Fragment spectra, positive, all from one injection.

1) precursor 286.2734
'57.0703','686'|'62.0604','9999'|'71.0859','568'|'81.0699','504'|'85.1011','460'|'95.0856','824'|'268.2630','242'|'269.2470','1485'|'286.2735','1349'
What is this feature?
[M+H]+, C17H35NO2, CCCCCCCCCCCCCCC(=O)NCCO, Pentadecanoyl Ethanolamide [level 2] In shorthand, NAE 15:0. Chain, branch and double-bond positions are not determined. Belongs to Organic nitrogen compounds > Organonitrogen compounds. Observed at 6.8 min.
Assigned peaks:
57.0703 = C4H9+
62.0604 = C2H8NO+
71.0859 = C5H11+
81.0699 = C6H9+
85.1011 = C6H13+
95.0856 = C7H11+
268.2630 = C17H34NO+ loss of H2O
269.2470 = C17H33O2+ loss of NH3
286.2735 = precursor

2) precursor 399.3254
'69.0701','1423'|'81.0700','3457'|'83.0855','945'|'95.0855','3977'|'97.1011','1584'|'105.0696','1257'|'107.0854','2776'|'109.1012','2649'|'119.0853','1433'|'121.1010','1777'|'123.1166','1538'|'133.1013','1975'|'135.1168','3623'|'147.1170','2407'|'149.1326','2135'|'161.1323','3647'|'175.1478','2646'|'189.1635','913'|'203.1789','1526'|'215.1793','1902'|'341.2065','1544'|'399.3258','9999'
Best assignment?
Composition C27H43O2+; not identified further. Likely class: Steroids and steroid derivatives. Confidence 1.00. Observed at 6.7 min.
Assigned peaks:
69.0701 = C5H9+
81.0700 = C6H9+
83.0855 = C6H11+
95.0855 = C7H11+
97.1011 = C7H13+
105.0696 = C8H9+
107.0854 = C8H11+
109.1012 = C8H13+
119.0853 = C9H11+
121.1010 = C9H13+
123.1166 = C9H15+
133.1013 = C10H13+
135.1168 = C10H15+
147.1170 = C11H15+
149.1326 = C11H17+
161.1323 = C12H17+
175.1478 = C13H19+
189.1635 = C14H21+
203.1789 = C15H23+
215.1793 = C16H23+
399.3258 = precursor

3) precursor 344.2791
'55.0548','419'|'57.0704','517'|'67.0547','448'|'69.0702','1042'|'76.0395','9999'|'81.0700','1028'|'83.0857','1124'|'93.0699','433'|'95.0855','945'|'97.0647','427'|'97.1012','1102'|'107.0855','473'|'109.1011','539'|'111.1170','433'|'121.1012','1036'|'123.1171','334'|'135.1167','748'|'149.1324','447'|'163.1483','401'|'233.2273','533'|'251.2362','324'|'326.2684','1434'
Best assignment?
Composition C19H38NO4+; not identified further. Likely class: Carboxylic acids and derivatives. Confidence 1.00. Observed at 6.8 min.
Assigned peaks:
55.0548 = C4H7+
57.0704 = C4H9+
67.0547 = C5H7+
69.0702 = C5H9+
76.0395 = C2H6NO2+
81.0700 = C6H9+
83.0857 = C6H11+
93.0699 = C7H9+
95.0855 = C7H11+
97.0647 = C6H9O+
97.1012 = C7H13+
107.0855 = C8H11+
109.1011 = C8H13+
111.1170 = C8H15+
121.1012 = C9H13+
135.1167 = C10H15+
149.1324 = C11H17+
163.1483 = C12H19+
233.2273 = C17H29+
326.2684 = C19H36NO3+ loss of H2O

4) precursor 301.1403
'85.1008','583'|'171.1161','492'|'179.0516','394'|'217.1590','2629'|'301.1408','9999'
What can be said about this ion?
Composition C16H22NaO4+; not identified further. Confidence 0.92. Observed at 6.8 min.
Candidates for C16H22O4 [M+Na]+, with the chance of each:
Dibutyl phthalate, CCCCOC(=O)c1ccccc1C(=O)OCCCC, p=0.27
none of these, p=0.73
Assigned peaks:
85.1008 = C6H13+
171.1161 = C13H15+
217.1590 = C15H21O+ loss of CHNaO3
301.1408 = precursor

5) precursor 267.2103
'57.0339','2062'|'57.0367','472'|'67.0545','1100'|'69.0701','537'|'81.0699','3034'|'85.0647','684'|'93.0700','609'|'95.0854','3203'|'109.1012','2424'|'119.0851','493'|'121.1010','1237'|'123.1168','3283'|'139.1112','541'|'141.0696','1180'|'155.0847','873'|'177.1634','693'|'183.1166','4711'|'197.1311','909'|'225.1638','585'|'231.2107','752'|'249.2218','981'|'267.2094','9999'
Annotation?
Composition C20H27+; not identified further. Confidence 0.91. Observed at 6.6 min.
Assigned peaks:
67.0545 = C5H7+
69.0701 = C5H9+
81.0699 = C6H9+
93.0700 = C7H9+
95.0854 = C7H11+
109.1012 = C8H13+
119.0851 = C9H11+
121.1010 = C9H13+
123.1168 = C9H15+
141.0696 = C11H9+
155.0847 = C12H11+
177.1634 = C13H21+ loss of C7H6
183.1166 = C14H15+ loss of C6H12
225.1638 = C17H21+ loss of C3H6
267.2094 = precursor

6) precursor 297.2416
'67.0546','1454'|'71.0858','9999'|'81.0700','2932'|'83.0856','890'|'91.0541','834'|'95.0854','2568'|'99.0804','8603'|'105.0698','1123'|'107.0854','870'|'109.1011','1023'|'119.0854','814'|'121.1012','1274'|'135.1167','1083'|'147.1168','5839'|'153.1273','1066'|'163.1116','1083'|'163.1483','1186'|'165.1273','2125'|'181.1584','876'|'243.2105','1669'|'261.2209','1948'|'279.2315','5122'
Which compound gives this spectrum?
Composition C18H33O3+; not identified further. Confidence 1.00. Observed at 6.8 min.
Assigned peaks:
67.0546 = C5H7+
71.0858 = C5H11+
81.0700 = C6H9+
83.0856 = C6H11+
91.0541 = C7H7+
95.0854 = C7H11+
99.0804 = C6H11O+
105.0698 = C8H9+
107.0854 = C8H11+
109.1011 = C8H13+
119.0854 = C9H11+
121.1012 = C9H13+
135.1167 = C10H15+
147.1168 = C11H15+
153.1273 = C10H17O+
163.1116 = C11H15O+
163.1483 = C12H19+
165.1273 = C11H17O+
181.1584 = C12H21O+
243.2105 = C18H27+ loss of 3 H2O
261.2209 = C18H29O+ loss of 2 H2O
279.2315 = C18H31O2+ loss of H2O

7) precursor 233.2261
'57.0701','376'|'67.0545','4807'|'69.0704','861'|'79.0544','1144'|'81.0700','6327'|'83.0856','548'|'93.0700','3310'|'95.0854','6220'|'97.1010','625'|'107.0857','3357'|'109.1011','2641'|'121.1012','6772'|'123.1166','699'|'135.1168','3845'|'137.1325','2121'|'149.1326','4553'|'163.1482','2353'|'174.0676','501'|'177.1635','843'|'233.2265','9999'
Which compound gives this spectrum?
Composition C17H29+; not identified further. Confidence 1.00. Observed at 6.7 min.
Assigned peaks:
57.0701 = C4H9+
67.0545 = C5H7+
69.0704 = C5H9+
79.0544 = C6H7+
81.0700 = C6H9+
83.0856 = C6H11+
93.0700 = C7H9+
95.0854 = C7H11+
97.1010 = C7H13+
107.0857 = C8H11+
109.1011 = C8H13+
121.1012 = C9H13+
123.1166 = C9H15+
135.1168 = C10H15+ loss of C7H14
137.1325 = C10H17+ loss of C7H12
149.1326 = C11H17+ loss of C6H12
163.1482 = C12H19+ loss of C5H10
177.1635 = C13H21+ loss of C4H8
233.2265 = precursor

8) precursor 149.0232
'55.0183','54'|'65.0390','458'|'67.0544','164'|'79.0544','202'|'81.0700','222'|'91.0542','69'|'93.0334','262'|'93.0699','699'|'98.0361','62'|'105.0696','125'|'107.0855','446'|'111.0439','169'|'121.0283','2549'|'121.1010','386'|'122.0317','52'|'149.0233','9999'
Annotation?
Composition C8H5O3+; not identified further. Confidence 1.00. Observed at 6.7 min.
Assigned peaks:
65.0390 = C5H5+ loss of C3O3
93.0334 = C6H5O+ loss of C2O2
121.0283 = C7H5O2+ loss of CO
149.0233 = precursor

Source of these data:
Organism: Homo sapiens
Acquired on: Q Exactive
Preparation in this study: Fecal samples resuspended in 5 or 50 percent ACN or MeOH; Q Exactive LC-MS/MS.
Extract: 5% acetonitrile
Material: feces
Data set: Fecal characterization test dataset
